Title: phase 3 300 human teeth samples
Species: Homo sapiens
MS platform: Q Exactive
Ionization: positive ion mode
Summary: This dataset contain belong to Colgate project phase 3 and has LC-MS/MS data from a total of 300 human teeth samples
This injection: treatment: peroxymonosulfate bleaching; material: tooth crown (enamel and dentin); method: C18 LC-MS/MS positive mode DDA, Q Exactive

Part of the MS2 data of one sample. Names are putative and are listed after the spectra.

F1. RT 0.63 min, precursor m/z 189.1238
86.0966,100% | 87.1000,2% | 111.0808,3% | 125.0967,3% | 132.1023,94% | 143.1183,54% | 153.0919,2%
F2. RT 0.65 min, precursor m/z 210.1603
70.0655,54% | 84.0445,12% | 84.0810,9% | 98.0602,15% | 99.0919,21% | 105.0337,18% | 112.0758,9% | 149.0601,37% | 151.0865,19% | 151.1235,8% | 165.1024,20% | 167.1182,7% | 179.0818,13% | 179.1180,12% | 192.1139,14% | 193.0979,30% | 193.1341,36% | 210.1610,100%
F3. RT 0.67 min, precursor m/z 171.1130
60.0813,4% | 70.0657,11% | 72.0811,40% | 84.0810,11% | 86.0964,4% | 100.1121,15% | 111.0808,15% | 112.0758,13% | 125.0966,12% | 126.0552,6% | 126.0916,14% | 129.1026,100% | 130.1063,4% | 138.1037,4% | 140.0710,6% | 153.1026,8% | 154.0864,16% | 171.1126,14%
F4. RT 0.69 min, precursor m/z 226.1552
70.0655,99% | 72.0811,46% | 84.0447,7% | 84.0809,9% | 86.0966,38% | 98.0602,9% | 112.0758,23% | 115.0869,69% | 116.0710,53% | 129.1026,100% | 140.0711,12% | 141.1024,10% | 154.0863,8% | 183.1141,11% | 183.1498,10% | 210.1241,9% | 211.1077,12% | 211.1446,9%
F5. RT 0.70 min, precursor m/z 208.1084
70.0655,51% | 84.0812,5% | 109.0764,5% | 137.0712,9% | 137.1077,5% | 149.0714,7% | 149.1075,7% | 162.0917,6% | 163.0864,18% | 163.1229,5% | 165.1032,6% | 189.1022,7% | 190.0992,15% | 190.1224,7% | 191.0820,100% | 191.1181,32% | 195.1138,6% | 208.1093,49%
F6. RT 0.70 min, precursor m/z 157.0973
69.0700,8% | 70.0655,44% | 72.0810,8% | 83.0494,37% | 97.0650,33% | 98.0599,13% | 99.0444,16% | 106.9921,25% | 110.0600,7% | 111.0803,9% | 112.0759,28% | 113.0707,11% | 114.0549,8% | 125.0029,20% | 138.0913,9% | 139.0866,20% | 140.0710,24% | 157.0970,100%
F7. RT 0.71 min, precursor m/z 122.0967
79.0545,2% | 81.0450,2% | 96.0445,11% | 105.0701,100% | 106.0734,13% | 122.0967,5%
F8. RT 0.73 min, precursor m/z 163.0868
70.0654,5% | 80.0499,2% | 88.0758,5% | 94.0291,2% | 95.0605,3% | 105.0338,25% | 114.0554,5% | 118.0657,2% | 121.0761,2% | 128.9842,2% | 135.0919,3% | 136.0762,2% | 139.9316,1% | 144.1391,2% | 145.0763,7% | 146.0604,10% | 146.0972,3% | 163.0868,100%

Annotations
F1 (189.1238): Likely formula C8H16N2O3 ([M+H]+, ion C8H17N2O3+). Likely class: Carboxylic acids and derivatives.
Possible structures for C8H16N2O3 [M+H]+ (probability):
  Gly-Ile, CCC(C)C(NC(=O)CN)C(=O)O, p=15%
  Gly-Leu, CC(C)CC(NC(=O)CN)C(=O)O, p=12%
  other, p=73%
F2 (210.1603): Assigned ions: 193.1341 C11H17N2O+, 165.1024 C9H13N2O+, 151.0865 C8H11N2O+, 105.0337 C7H5O+, 99.0919 C5H11N2+, 70.0655 C4H8N+. Ion formula C11H20N3O+; adduct and structure open. Estimated probability 0.91.
F3 (171.1130): Fragment formulas: 154.0864 C8H12NO2+, 129.1026 C6H13N2O+, 100.1121 C6H14N+, 72.0811 C4H10N+. Ion formula C8H15N2O2+; adduct and structure open. Estimated probability 1.00.
F4 (226.1552): Fragment formulas: 129.1026 C6H13N2O+, 116.0710 C5H10NO2+, 115.0869 C5H11N2O+, 86.0966 C5H12N+, 72.0811 C4H10N+, 70.0655 C4H8N+. Ion formula C11H20N3O2+; adduct and structure open. Estimated probability 0.99.
F5 (208.1084): Ion formula C10H14N3O2+; adduct and structure open.
F6 (157.0973): Peaks explained: 83.0494 C5H7O+, 70.0655 C4H8N+. Ion formula C7H13N2O2+; adduct and structure open. Estimated probability 1.00.
F7 (122.0967): Ion formula C8H12N+; adduct and structure open. Likely class: Benzene and substituted derivatives. Estimated probability 1.00.
F8 (163.0868): Ion formula C9H11N2O+; adduct and structure open.
